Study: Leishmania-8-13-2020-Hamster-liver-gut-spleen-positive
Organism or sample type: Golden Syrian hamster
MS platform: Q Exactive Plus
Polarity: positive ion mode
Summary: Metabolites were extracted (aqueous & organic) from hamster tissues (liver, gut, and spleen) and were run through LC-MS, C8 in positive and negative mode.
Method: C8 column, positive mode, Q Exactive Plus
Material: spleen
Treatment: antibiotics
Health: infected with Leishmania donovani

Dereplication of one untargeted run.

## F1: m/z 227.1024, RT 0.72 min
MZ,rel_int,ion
55.0550,14,C4H7+
57.0705,12,C4H9+
69.0705,18,C5H9+
70.0657,35,C4H8N+
84.0449,27,C4H6NO+
95.0859,12,C7H11+
113.9640,12,
116.0709,35,C5H10NO2+
121.0764,14,C7H9N2+
167.0815,100,C8H11N2O2+ (C2H4O2 lost)
172.9526,14,
181.0979,14,C9H13N2O2+ (CH2O2 lost)
209.0921,15,C10H13N2O3+ (H2O lost)
227.1038,66,C10H15N2O4+ (precursor)
Interpretation: The ion is C10H15N2O4+.
Possible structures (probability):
  Glu-Pro, NC(CCC(=O)O)C(=O)N1CCCC1C(=O)O as [M+H-H2O]+: 0.25
  O=C(O)CCC1C=NC(CCC(=O)O)C=N1 as [M+H]+: 0.11
  Cyclo(Pro-Glu), O=C(O)CCC1NC(=O)C2CCCN2C1=O as [M+H]+: 0.06
  PyroGlu-Pro, O=C1CCC(C(=O)N2CCCC2C(=O)O)N1 as [M+H]+: 0.05
  something else: 0.53

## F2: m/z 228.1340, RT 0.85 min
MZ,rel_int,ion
69.0707,14,C5H9+
70.0659,9,C4H8N+
72.0813,18,C4H10N+
83.0612,13,C4H7N2+
86.0968,29,C5H12N+
87.0559,12,C3H7N2O+
97.0400,9,C4H5N2O+
113.9643,16,
139.1238,13,C8H15N2+ (C2H3NO3 lost)
163.9410,14,
182.1286,45,C9H16N3O+ (CH2O2 lost)
186.9916,10,
205.0021,11,
228.1346,100,C10H18N3O3+ (precursor)
Interpretation: Best ion formula, uncertain: C10H18N3O3+.

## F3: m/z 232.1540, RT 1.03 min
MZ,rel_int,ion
60.0815,8,C3H10N+
85.0289,100,C4H5O2+
144.1017,2,
173.0808,11,C8H13O4+ (C3H9N lost)
232.1541,40,C11H22NO4+ (precursor)
Interpretation: The ion is C11H22NO4+.

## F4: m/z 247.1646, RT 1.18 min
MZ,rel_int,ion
56.9654,4,
69.0705,4,
70.0292,9,C3H4NO+
70.0657,16,C4H8N+
74.0244,7,C2H4NO2+
81.0701,3,
86.0969,30,C5H12N+
88.0398,4,C3H6NO2+
88.0761,100,C4H10NO+
124.0870,6,
132.1019,9,C6H14NO2+
151.1229,5,C9H15N2+ (C2H8O4 lost)
201.1230,15,C9H17N2O3+ (C2H6O lost)
247.1649,25,C11H23N2O4+ (precursor)
Interpretation: Likely formula C11H22N2O4 ([M+H]+, ion C11H23N2O4+).
Possible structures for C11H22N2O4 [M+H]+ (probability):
  CCC(C)C(NC(=O)C(N)C(C)CO)C(=O)O (in silico): 0.07
  CC(C)CC(NC(=O)C(N)C(C)CO)C(=O)O (in silico): 0.04
  something else: 0.89

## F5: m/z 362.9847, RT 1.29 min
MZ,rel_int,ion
69.8928,8,
69.8967,6,
70.0658,13,
84.0449,5,
109.0285,6,C6H5O2+
120.9664,23,
192.9881,8,C3H7NaO6P+
200.9328,13,H4NaO7P2+
228.9870,14,CH11O9P2+
246.9981,13,
265.0080,49,C6H11NaO8P+ (H3PO4 lost)
283.0182,9,C6H13NaO9P+ (HPO3 lost)
344.9741,100,C6H12NaO11P2+ (H2O lost)
362.9846,84,C6H14NaO12P2+ (precursor)
Interpretation: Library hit: Fosfructose; C6H14O12P2; [M+Na]+; O=P(O)(O)OCC1OC(O)(COP(=O)(O)O)C(O)C1O. Ambiguous: Fructose 1,6-biphosphate (O=C(C(O)COP(=O)(O)O)C(O)C(O)COP(=O)(O)O) fits too.

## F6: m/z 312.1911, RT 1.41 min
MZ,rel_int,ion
55.0549,6,C4H7+
69.0704,4,
70.0658,15,C4H8N+
72.0811,4,C4H10N+
83.0608,8,C4H7N2+
84.0815,4,C5H10N+
95.0606,9,C5H7N2+
95.0856,4,
110.0716,60,C5H8N3+
156.0767,8,C6H10N3O2+
221.1649,4,
266.1857,39,C14H24N3O2+ (CH2O2 lost)
288.9280,5,
312.1907,100,C15H26N3O4+ (precursor)
Interpretation: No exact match. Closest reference: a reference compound, CCCCCCCCC(=O)NC(Cc1c[nH]cn1)C(=O)O ([M+H]+ 296.1969), shifted by +15.9949 (+O). That gives C15H25N3O4 ([M+H]+). Treat the relationship as a lead only.

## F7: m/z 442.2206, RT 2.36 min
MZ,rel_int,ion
55.0549,2,
60.0814,13,C3H10N+
70.0657,2,
71.0735,4,
86.0968,46,C5H12N+
97.1015,4,
98.9845,3,
104.1073,71,C5H14NO+
107.0857,1,
124.9999,25,C2H6O4P+
125.0961,3,
184.0732,100,C5H15NO4P+
424.2087,5,C18H35NO8P+ (H2O lost)
442.2192,32,C18H37NO9P+ (precursor)
Interpretation: Likely formula C18H36NO9P ([M+H]+, ion C18H37NO9P+).

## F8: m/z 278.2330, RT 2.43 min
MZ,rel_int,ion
57.0342,1,C3H5O+
57.0706,5,C4H9+
70.0657,8,C4H8N+
86.0605,13,C4H8NO+
88.0761,14,C4H10NO+
112.0759,2,C6H10NO+
114.0914,2,C6H12NO+
130.0862,9,C6H12NO2+
160.1330,3,C8H18NO2+
180.1379,5,C11H18NO+ (C3H14O3 lost)
186.1494,3,
204.1593,10,C10H22NO3+ (C4H10O lost)
260.2221,2,C14H30NO3+ (H2O lost)
278.2321,100,C14H32NO4+ (precursor)
Interpretation: Likely formula C14H31NO4 ([M+H]+, ion C14H32NO4+).
Possible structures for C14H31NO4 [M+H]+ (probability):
  1-butoxy-3-[(3-butoxy-2-hydroxypropyl)amino]propan-2-ol, CCCCOCC(O)CNCC(O)COCCCC: 0.44
  something else: 0.56

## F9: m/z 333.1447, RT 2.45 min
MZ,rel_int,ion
67.0550,9,C5H7+
81.0705,9,C6H9+
86.0969,9,C5H12N+
184.0740,9,
212.0945,10,C13H12N2O+•
213.1025,16,C13H13N2O+
226.0731,25,C13H10N2O2+•
227.1179,19,C14H15N2O+
229.0974,9,C13H13N2O2+
240.0885,23,C11H14NO5+ (C6H7N lost)
241.0966,83,C14H13N2O2+ (C3H8O3 lost)
255.1123,70,C15H15N2O2+ (C2H6O3 lost)
283.1072,76,C16H15N2O3+ (CH6O2 lost)
301.1176,100,C16H17N2O4+ (CH4O lost)
Interpretation: Likely formula C17H20N2O5 ([M+H]+, ion C17H21N2O5+).

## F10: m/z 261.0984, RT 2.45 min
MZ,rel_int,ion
54.0345,5,C3H4N+
70.0473,4,
70.0508,5,
79.0548,6,C6H7+
81.0702,4,
86.0968,10,
91.0546,100,C7H7+
95.0497,4,C6H7O+
107.0495,17,C7H7O+
118.0652,4,C8H8N+
119.0729,5,
147.0680,4,
148.0756,7,C9H10NO+
261.0971,25,C12H13N4O3+ (precursor)
Interpretation: [M+H]+ of C12H12N4O3. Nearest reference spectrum Benznidazole, O=C(Cn1ccnc1[N+](=O)[O-])NCc1ccccc1; the fit is partial, so an isomer is as likely.

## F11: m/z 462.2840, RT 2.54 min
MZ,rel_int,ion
67.0548,10,C5H7+
81.0704,11,C6H9+
84.0448,21,C4H6NO+
86.0605,55,C4H8NO+
91.0547,9,C7H7+
110.0600,11,C6H8NO+
128.0706,100,C6H10NO2+
133.0648,10,C9H9O+
171.1169,10,C13H15+
199.1118,10,C14H15O+
317.2108,15,C20H29O3+
362.1955,57,C20H28NO5+
444.2739,33,C26H38NO5+ (H2O lost)
462.2841,82,C26H40NO6+ (precursor)
Interpretation: The ion is C26H40NO6+.

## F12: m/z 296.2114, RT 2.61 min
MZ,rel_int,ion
67.0548,1,
94.0654,2,C6H8N+
120.0811,1,C8H10N+
121.0886,1,
122.0965,3,C8H12N+
147.0916,14,C9H11N2+
148.1121,1,C10H14N+
150.1275,3,C10H16N+
175.1229,8,C11H15N2+
252.1490,14,C16H18N3+ (C3H8 lost)
266.1645,2,C17H20N3+ (C2H6 lost)
267.1720,1,
278.2191,1,
296.2115,100,C19H26N3+ (precursor)
Interpretation: Likely formula C19H25N3 ([M+H]+, ion C19H26N3+).
Possible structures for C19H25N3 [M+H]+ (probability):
  CCNc1ccc(C(=N)c2ccc(N(CC)CC)cc2)cc1 (in silico): 0.17
  CCN(CC)c1ccc(C(=N)c2ccc(N(C)C)cc2)cc1: 0.11
  something else: 0.72

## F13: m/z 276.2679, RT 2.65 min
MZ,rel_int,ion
57.0705,1,
58.0658,5,C3H8N+
72.0813,1,
86.0968,1,
91.0546,48,C7H7+
100.1124,30,C6H14N+
128.1434,4,C8H18N+
142.1590,88,C9H20N+
184.2059,47,C12H26N+ (C7H8 lost)
276.2680,100,C19H34N+ (precursor)
Interpretation: The ion is C19H34N+. Class: Benzene and substituted derivatives.

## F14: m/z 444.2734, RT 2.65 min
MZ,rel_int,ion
67.0549,8,C5H7+
79.0549,4,C6H7+
84.0449,9,C4H6NO+
86.0605,28,C4H8NO+
91.0546,6,C7H7+
94.0654,4,C6H8N+
105.0703,5,C8H9+
110.0602,7,C6H8NO+
128.0706,39,C6H10NO2+
133.0649,7,C9H9O+
169.1013,5,C13H13+
299.2001,11,C20H27O2+
317.2106,23,C20H29O3+
444.2736,100,C26H38NO5+ (precursor)
Interpretation: The ion is C26H38NO5+.

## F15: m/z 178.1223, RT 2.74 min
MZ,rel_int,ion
94.0655,4,C6H8N+ (C5H8O lost)
106.0653,3,C7H8N+ (C4H8O lost)
120.0811,4,
121.0886,4,C8H11N+•
122.0965,28,C8H12N+ (C3H4O lost)
134.0600,27,C8H8NO+ (C3H8 lost)
134.0962,2,C9H12N+ (C2H4O lost)
137.0457,2,
148.0755,2,
148.1122,4,C10H14N+ (CH2O lost)
149.0835,27,C9H11NO+•
150.0913,6,C9H12NO+ (C2H4 lost)
150.1277,8,C10H16N+ (CO lost)
178.1224,100,C11H16NO+ (precursor)
Interpretation: C11H15NO, seen as [M+H]+. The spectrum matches 4-(Diethylamino)benzaldehyde, CCN(CC)c1ccc(C=O)cc1 (MSI level 2).

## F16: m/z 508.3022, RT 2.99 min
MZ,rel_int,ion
55.0550,8,C4H7+
60.0815,13,C3H10N+
67.0548,6,C5H7+
69.0705,12,C5H9+
71.0736,4,
81.0704,7,C6H9+
83.0860,8,C6H11+
86.0969,30,C5H12N+
95.0859,8,C7H11+
97.1015,5,C7H13+
104.1073,100,C5H14NO+
124.9999,20,C2H6O4P+
184.0734,26,C5H15NO4P+
367.2836,59,C22H39O4+
Interpretation: The ion is C24H47NO8P+.

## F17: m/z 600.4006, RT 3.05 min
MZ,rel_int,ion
57.0706,3,
60.0815,9,C3H10N+
71.0736,4,
86.0969,38,C5H12N+
89.0602,9,
98.9845,3,
104.1073,40,C5H14NO+
125.0000,24,C2H6O4P+
133.0861,6,
177.1120,2,
184.0734,100,C5H15NO4P+
415.2546,2,
582.3894,3,
600.4026,16,C32H59NO7P+ (precursor)
Interpretation: Lipid: LPC 24:4 (C32H58NO7P, [M+H]+).

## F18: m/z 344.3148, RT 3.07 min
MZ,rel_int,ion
57.0706,16,C4H9+
60.0451,28,C2H6NO+
69.0704,7,C5H9+
71.0861,12,C5H11+
81.0704,10,C6H9+
88.0398,9,C3H6NO2+
95.0860,7,C7H11+
98.0968,100,C6H12N+
106.0502,61,C3H8NO3+
116.1072,67,C6H14NO+
134.1176,96,C6H16NO2+
184.0735,7,
326.3050,58,C20H40NO2+ (H2O lost)
344.3160,43,C20H42NO3+ (precursor)
Interpretation: Likely formula C20H41NO3 ([M+H]+, ion C20H42NO3+). Class: Fatty Acyls.
Possible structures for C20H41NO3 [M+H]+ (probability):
  N,N-bis(2-hydroxypropyl)tetradecanamide, CCCCCCCCCCCCCC(=O)N(CC(C)O)CC(C)O: 0.45
  something else: 0.55

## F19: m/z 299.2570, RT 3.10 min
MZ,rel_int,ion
55.0549,51,C4H7+
57.0706,96,C4H9+
67.0549,58,C5H7+
69.0705,78,C5H9+
71.0861,72,C5H11+
81.0703,100,C6H9+
83.0860,77,C6H11+
95.0860,78,C7H11+
97.1015,58,C7H13+
109.1014,54,C8H13+
123.1170,30,C9H15+
245.2262,36,C18H29+ (3 H2O lost)
263.2369,34,C18H31O+ (2 H2O lost)
299.2561,78,C18H35O3+ (precursor)
Interpretation: [M+H-H2O]+, C18H36O4, CCCCCCCCC(O)C(O)CCCCCCCC(=O)O, 9,10-Dihydroxystearic acid [level 2] Branching and double-bond position are not determined by this spectrum.

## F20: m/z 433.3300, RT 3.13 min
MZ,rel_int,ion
57.0706,20,C4H9+
69.0705,24,C5H9+
81.0704,35,C6H9+
83.0861,20,C6H11+
95.0859,35,C7H11+
105.0702,23,C8H9+
107.0494,24,C7H7O+
107.0858,19,C8H11+
109.1013,18,C8H13+
119.0857,22,C9H11+
133.1013,19,C10H13+
397.3094,69,C27H41O2+ (2 H2O lost)
415.3200,100,C27H43O3+ (H2O lost)
433.3352,30,C27H45O4+ (precursor)
Interpretation: Level 3: related to the [M+H]+ ion of cholestan-6-oxo-3,5-diol (LMST01010126), CC(C)CCCC(C)C1CCC2C3CC(=O)C4(O)CC(O)CCC4(C)C3CCC12C, with +O -H2 (+13.9793 Da). So [M+H]+ of C27H44O4. Treat the relationship as a lead only.
